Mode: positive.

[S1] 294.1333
294.1325 728 C15H20NO5+ precursor
276.1218 119 C15H18NO4+ (H2O lost)
276.0866 24
266.1382 32
262.1065 999 C14H16NO4+ (CH4O lost)
249.1312 23
248.1272 28
244.0960 26
234.1113 29
Ion C15H20NO5+, likely [M+H]+ of C15H19NO5; structure open. Confidence 0.87. RT = 3.3 min

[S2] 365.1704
365.1704 999 C18H25N2O6+ precursor
347.1987 7
347.1586 99 C18H23N2O5+ (H2O lost)
347.1224 13
333.1425 74 C17H21N2O5+ (CH4O lost)
333.1083 9
321.1809 5
319.1667 7
319.1296 7
315.1313 12
305.1509 9
305.1135 8
301.1173 6 C16H17N2O4+ (C2H8O2 lost)
291.1363 6
179.1181 8
The ion is C18H25N2O6+. Confidence 0.98. RT = 3.4 min

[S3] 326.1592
326.1569 603 C16H24NO6+ precursor
308.1833 59
308.1472 186 C16H22NO5+ (H2O lost)
308.1109 127
294.1311 80
294.0963 79
290.1370 43 C16H20NO4+ (2 H2O lost)
280.1533 999 C15H22NO4+ (CH2O2 lost)
280.1179 59
276.1221 93 C15H18NO4+ (CH6O2 lost)
266.1381 61 C14H20NO4+ (C2H4O2 lost)
266.1004 63 C13H16NO5+ (C3H8O lost)
262.1427 249 C15H20NO3+ (CH2O2 + H2O lost)
248.1271 108 C14H18NO3+ (C2H6O3 lost)
234.1478 69 C14H20NO2+ (C2H4O4 lost)
234.1120 49 C13H16NO3+ (C3H8O3 lost)
230.1163 61 C14H16NO2+ (C2H8O4 lost)
220.1319 62 C13H18NO2+
212.0906 66 C10H14NO4+
207.1371 149 C13H19O2+
206.1171 48 C12H16NO2+
205.1220 42 C13H17O2+
203.1057 73 C13H15O2+
202.1218 115 C13H16NO+
175.1113 76 C12H15O+
166.0854 79 C9H12NO2+
161.0956 44 C11H13O+
140.0701 74 C7H10NO2+
Ion C16H24NO6+, likely [M+H]+ of C16H23NO6; structure open. Class: Carboxylic acids and derivatives. Confidence 0.95. RT = 3.6 min.
Structure candidates for C16H23NO6 [M+H]+, most likely first: COC(=O)CC1C(C(C)=CC=CC(C)C(=O)O)CNC1C(=O)O (in silico) (0.09) | CC(=CC=CC(C)(C)C(=O)O)C1CNC(C(=O)O)C1CC(=O)O (0.06) | COC(=O)C(C)C=CC=C(C)C1CNC(C(=O)O)C1CC(=O)O (in silico) (0.03) | none of these (0.82)

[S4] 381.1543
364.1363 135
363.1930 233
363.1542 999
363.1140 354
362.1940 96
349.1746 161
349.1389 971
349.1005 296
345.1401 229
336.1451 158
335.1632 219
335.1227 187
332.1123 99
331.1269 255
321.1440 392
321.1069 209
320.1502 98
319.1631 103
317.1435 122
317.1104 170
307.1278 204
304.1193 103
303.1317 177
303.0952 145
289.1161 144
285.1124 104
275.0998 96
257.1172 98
No annotation. RT = 3.6 min

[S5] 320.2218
320.2208 999 C19H30NO3+ precursor
303.1317 7
302.2100 41 C19H28NO2+ (H2O lost)
302.1765 6
302.1395 8
289.1534 14
289.1202 10
288.1230 11
284.2016 7
278.2106 159 C17H28NO2+ (C2H2O lost)
260.2002 101 C17H26NO+ (C2H4O2 lost)
260.1274 7
260.0906 5
242.1896 22 C17H24N+ (C2H6O3 lost)
196.1328 5
152.1068 15 C9H14NO+
145.1007 5
136.1122 6
133.1006 6
110.0960 19 C7H12N+
93.0694 5
Ion C19H30NO3+, likely [M+H]+ of C19H29NO3; structure open. Confidence 0.81. RT = 3.9 min

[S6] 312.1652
294.2041 73
294.1732 23
294.1364 72
294.0997 21
280.1169 68
280.0815 36
276.1220 21
266.1385 21
262.1063 30
252.1223 36
248.1270 20
234.1117 26
212.1277 89 C11H18NO3+
161.0805 65 C7H13O4+
117.0542 999 C5H9O3+
103.0749 36
59.0488 28
Ion C12H26NO8+, likely [M+NH4]+ of C12H22O8; structure open. Confidence 0.98. RT = 4.0 min.
Structure candidates for C12H22O8 [M+NH4]+, most likely first: COC(=O)COCCOCCOCCOCC(=O)OC (0.23) | CC(O)C(=O)OCCOCCOCCOC(=O)C(C)O (0.09) | O=C(O)CCOCCOCCOCCOCCC(=O)O (0.09) | COCC(=O)OCCOCCOCCOC(=O)COC (0.09) | none of these (0.50)

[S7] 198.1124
198.1120 999 C10H16NO3+ precursor
193.0646 28
187.0539 20
180.1012 23
166.0859 165 C9H12NO2+ (CH4O lost)
152.1065 18
138.0910 159 C8H12NO+ (C2H4O2 lost)
124.0753 757 C7H10NO+ (C3H6O2 lost)
Ion C10H16NO3+, likely [M+H]+ of C10H15NO3; structure open. Confidence 0.73. RT = 4.4 min

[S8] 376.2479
376.2473 999 C22H34NO4+ precursor
358.2348 6 C22H32NO3+ (H2O lost)
183.1210 8
182.1170 71 C10H16NO2+
165.1098 9
164.1064 118 C10H14NO+
The ion is C22H34NO4+. Confidence 0.99. RT = 4.5 min

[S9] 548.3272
531.7056 40
530.2046 182
516.1929 105
510.9473 37
488.1614 75
471.1725 66
435.1196 38
378.1306 42
311.0161 39
299.7753 38
246.1122 50 C14H16NO3+
184.0719 69
179.0681 40
177.1111 97 C8H17O4+
165.0903 39
161.0791 121 C7H13O4+
156.1650 39
155.1058 42 C9H15O2+
155.0840 36
149.0945 51 C10H13O+
133.0851 363 C6H13O3+
130.9109 38
121.0638 40 C8H9O+
117.0540 999 C5H9O3+
115.0379 55 C5H7O3+
107.0695 42 C4H11O3+
89.0590 250 C4H9O2+
87.0431 104 C4H7O2+
The ion is C23H50NO13+. Confidence 0.96. RT = 4.5 min.
Structure candidates for C23H46O13 [M+NH4]+, most likely first: O=C(O)CCOCCOCCOCCOCCOCCOCCOCCOCCOCCOCCO (0.17) | CC(OCCOCCOCCOCCOCCOCCOCCOCCOCCOCCO)C(=O)O (0.13) | COC(=O)COCCOCCOCCOCCOCCOCCOCCOCCOCCOCCO (0.13) | none of these (0.57)

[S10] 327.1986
327.1986 999 C18H31O3S+ precursor
310.1891 97
309.1876 631 C18H29O2S+ (H2O lost)
296.1126 140
295.1721 218 C17H27O2S+ (CH4O lost)
277.1616 432 C17H25OS+ (CH6O2 lost)
267.1770 72 C16H27OS+ (C2H4O2 lost)
249.1666 303 C16H25S+ (C2H6O3 lost)
241.1252 346 C13H21O2S+ (C5H10O lost)
239.1093 134 C13H19O2S+ (C5H12O lost)
235.1510 289 C15H23S+ (C3H8O3 lost)
215.1790 187 C16H23+
209.0993 189 C12H17OS+
201.1634 199 C15H21+
199.0785 88 C10H15O2S+
181.1041 106 C11H17S+
179.0886 84 C11H15S+
173.0627 388 C8H13O2S+
171.0471 373 C8H11O2S+
145.1009 127 C11H13+
141.0365 529 C7H9OS+
133.1009 73 C10H13+
131.0852 90 C10H11+
123.1165 163 C9H15+
113.0415 95 C6H9S+
111.0260 93 C6H7S+
97.0103 115 C5H5S+
95.0851 85 C7H11+
The ion is C18H31O3S+. Confidence 0.97. RT = 4.5 min

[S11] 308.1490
308.1479 999 C16H22NO5+ precursor
290.1743 17
290.1378 103 C16H20NO4+ (H2O lost)
290.1020 40
276.1219 424 C15H18NO4+ (CH4O lost)
276.0862 58
262.1428 91 C15H20NO3+ (CH2O2 lost)
262.1053 24
258.1114 718 C15H16NO3+ (CH6O2 lost)
248.1268 67 C14H18NO3+ (C2H4O2 lost)
248.0910 50 C13H14NO4+ (C3H8O lost)
234.1112 38 C13H16NO3+ (C3H6O2 lost)
234.0755 28
230.1165 56 C14H16NO2+ (C2H6O3 lost)
230.0818 17
226.1426 32 C12H20NO3+ (C4H2O2 lost)
222.1115 18
220.0953 18
202.1204 18
153.0540 37 C8H9O3+
150.0908 89 C9H12NO+
138.0907 17
Ion C16H22NO5+, likely [M+H]+ of C16H21NO5; structure open. Confidence 0.89. RT = 5.0 min

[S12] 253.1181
253.1180 999 C12H17N2O4+ precursor
222.0952 11
221.0918 147 C11H13N2O3+ (CH4O lost)
194.1046 15 C10H14N2O2+•
193.0972 23 C10H13N2O2+ (C2H4O2 lost)
189.0656 21 C10H9N2O2+ (C2H8O2 lost)
161.0707 51 C9H9N2O+ (C3H8O3 lost)
Ion C12H17N2O4+, likely [M+H]+ of C12H16N2O4; structure open. Class: Benzene and substituted derivatives. Confidence 0.98. RT = 5.0 min.
Structure candidates for C12H16N2O4 [M+H]+, most likely first: COC(=O)Nc1cc(C)c(NC(=O)OC)cc1C (in silico) (0.11) | methyl 3-[5-(3-methoxy-3-oxopropyl)pyrazin-2-yl]propanoate, COC(=O)CCc1cnc(CCC(=O)OC)cn1 (0.07) | COC(=O)CCc1cnc(CCC(=O)OC)nc1 (0.03) | none of these (0.79)

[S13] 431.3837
431.3803 106 C24H51N2O4+ precursor
414.3755 47
413.3720 389 C24H49N2O3+ (H2O lost)
396.3647 145
395.3616 999 C24H47N2O2+ (2 H2O lost)
377.3508 102 C24H45N2O+ (3 H2O lost)
365.3512 31
324.3247 71 C21H42NO+
306.3133 22
Ion C24H51N2O4+, likely [M+H]+ of C24H50N2O4; structure open. Confidence 0.88. RT = 5.8 min

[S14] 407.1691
407.1672 999 C21H27O8+ precursor
389.1957 36
389.1555 75
375.1418 94 C20H23O7+ (CH4O lost)
371.1835 34
371.1474 25 C21H23O6+ (2 H2O lost)
363.1758 34
361.1606 41
357.1306 28 C20H21O6+ (CH6O2 lost)
347.1486 58 C19H23O6+ (C2H4O2 lost)
345.1671 34 C20H25O5+ (CH2O3 lost)
343.1556 27
333.1331 29
329.1731 32 C20H25O4+ (CH2O4 lost)
329.1373 69 C19H21O5+ (C2H6O3 lost)
315.1583 44 C19H23O4+ (C2H4O4 lost)
315.1231 39
311.1631 29 C20H23O3+ (CH4O5 lost)
311.1260 26 C19H19O4+ (C2H8O4 lost)
301.1423 47 C18H21O4+
301.1071 27
297.1449 26
287.1266 58 C17H19O4+
283.1322 41 C18H19O3+
273.1098 35
269.1168 40 C17H17O3+
255.0983 31
227.1059 25 C15H15O2+
The ion is C21H27O8+. Confidence 0.97. RT = 6.1 min.
Structure candidates for C21H26O8 [M+H]+, most likely first: Ailantinol A, COC(=O)C(C)C1CC(=O)OC2CC3C(C)=CC(=O)C(O)C3(C)C3C(=O)OCC213 (0.18) | none of these (0.82)

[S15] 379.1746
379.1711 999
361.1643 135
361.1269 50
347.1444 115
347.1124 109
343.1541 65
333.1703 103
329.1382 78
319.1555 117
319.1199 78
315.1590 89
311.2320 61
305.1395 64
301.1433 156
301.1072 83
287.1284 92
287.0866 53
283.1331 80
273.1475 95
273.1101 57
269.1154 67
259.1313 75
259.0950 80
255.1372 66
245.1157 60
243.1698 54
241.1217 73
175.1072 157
No confident match or formula. RT = 6.1 min

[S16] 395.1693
395.1684 999 C20H27O8+ precursor
384.0007 47
377.1561 107
363.1431 135 C19H23O7+ (CH4O lost)
363.1031 47
349.1670 45
345.1300 39
335.1512 75
335.1120 40 C17H19O7+ (C3H8O lost)
331.1536 65 C19H23O5+ (CH2O2 + H2O lost)
321.1341 46
317.1357 119
313.1057 41 C18H17O5+ (C2H10O3 lost)
303.1573 43 C18H23O4+ (C2H4O4 lost)
303.1214 72 C17H19O5+ (C3H8O3 lost)
299.1254 56 C18H19O4+ (C2H8O4 lost)
289.1400 53
289.1064 45 C16H17O5+
285.1103 68 C17H17O4+
275.1252 68
273.1460 41
271.1313 49 C17H19O3+
261.1094 47
257.1160 69 C16H17O3+
243.1001 44 C15H15O3+
229.1219 52 C15H17O2+
219.0999 44 C13H15O3+
215.1063 54 C14H15O2+
Ion C20H27O8+, likely [M+H]+ of C20H26O8; structure open. Confidence 0.94. RT = 6.2 min

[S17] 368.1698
336.1770 23
336.1429 180 C17H22NO6+ (CH4O lost)
336.1093 30
308.1457 28
304.1167 122 C16H18NO5+ (C2H8O2 lost)
304.0817 21
294.1327 403 C15H20NO5+ (C3H6O2 lost)
290.1385 25
276.1229 62
262.1064 999 C14H16NO4+
248.1279 28
220.0973 29
The ion is C18H26NO7+. Confidence 1.00. RT = 6.2 min

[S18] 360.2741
342.2632 742 C19H36NO4+ (H2O lost)
342.1710 66
342.1342 44
328.1540 74
328.1179 51
324.2523 571 C19H34NO3+ (2 H2O lost)
314.1779 37
314.1422 25
300.1612 59
300.1258 37
282.1162 22
192.0868 37
190.1433 885 C9H20NO3+
173.1166 51 C9H17O3+
172.1327 660 C9H18NO2+
170.1535 20
158.1171 999 C8H16NO2+
155.1062 188 C9H15O2+
154.1226 45 C9H16NO+
153.1267 34
140.1066 402 C8H14NO+
135.1163 29
123.0801 82 C8H11O+
112.1114 23
98.0960 31
95.0850 103 C7H11+
Ion C19H38NO5+, likely [M+H]+ of C19H37NO5; structure open. Confidence 0.97. RT = 6.7 min

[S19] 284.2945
284.2939 999 C18H38NO+ precursor
268.0505 6
264.0558 6
127.1114 17 C8H15O+
The ion is C18H38NO+. Class: Organooxygen compounds. Confidence 1.00. RT = 6.9 min

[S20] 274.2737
274.2729 999 C16H36NO2+ precursor
259.1091 7
256.2624 16 C16H34NO+ (H2O lost)
256.1750 7
242.0809 6
106.0855 7
The ion is C16H36NO2+. Confidence 0.96. RT = 7.4 min

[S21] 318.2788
318.2776 999 C21H36NO+ precursor
226.2157 91 C14H28NO+ (C7H8 lost)
183.1737 679 C12H23O+
161.0721 27
136.1116 29 C9H14N+
127.1110 24
91.0537 62 C7H7+
The ion is C21H36NO+. Class: Benzene and substituted derivatives. Confidence 1.00. RT = 7.4 min

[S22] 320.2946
320.2946 999 C21H38NO+ precursor
302.1801 16
302.1449 6
292.1407 6
288.1642 8
288.1264 7
288.0851 42
274.1863 6
270.0757 5
260.1628 22
260.1263 14
260.0934 12
248.0735 5
246.0766 8
228.2313 65 C14H30NO+ (C7H8 lost)
212.2367 51 C14H30N+
210.2215 5
183.1736 41 C12H23O+
158.1902 10 C10H24N+
136.1115 196 C9H14N+
127.1117 13 C8H15O+
111.1162 24 C8H15+
109.1011 6
109.0646 6
97.1006 33 C7H13+
91.0536 73 C7H7+
83.0850 18 C6H11+
69.0694 15 C5H9+
The ion is C21H38NO+. Class: Benzene and substituted derivatives. Confidence 1.00. RT = 7.5 min

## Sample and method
Source given for the study: environmental samples
Acquired on: LTQ Orbitrap Elite
Study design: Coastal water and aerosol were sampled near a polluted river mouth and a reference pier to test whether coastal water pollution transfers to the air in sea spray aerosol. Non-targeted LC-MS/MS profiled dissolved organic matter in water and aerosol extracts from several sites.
Extract: PPL solid-phase extraction
Site: Imperial Beach
Method: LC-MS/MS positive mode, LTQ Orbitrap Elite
Latitude and longitude as deposited: 32.58 N, 117.14 W
Material: seawater or river water
Setting: pier ocean water
Data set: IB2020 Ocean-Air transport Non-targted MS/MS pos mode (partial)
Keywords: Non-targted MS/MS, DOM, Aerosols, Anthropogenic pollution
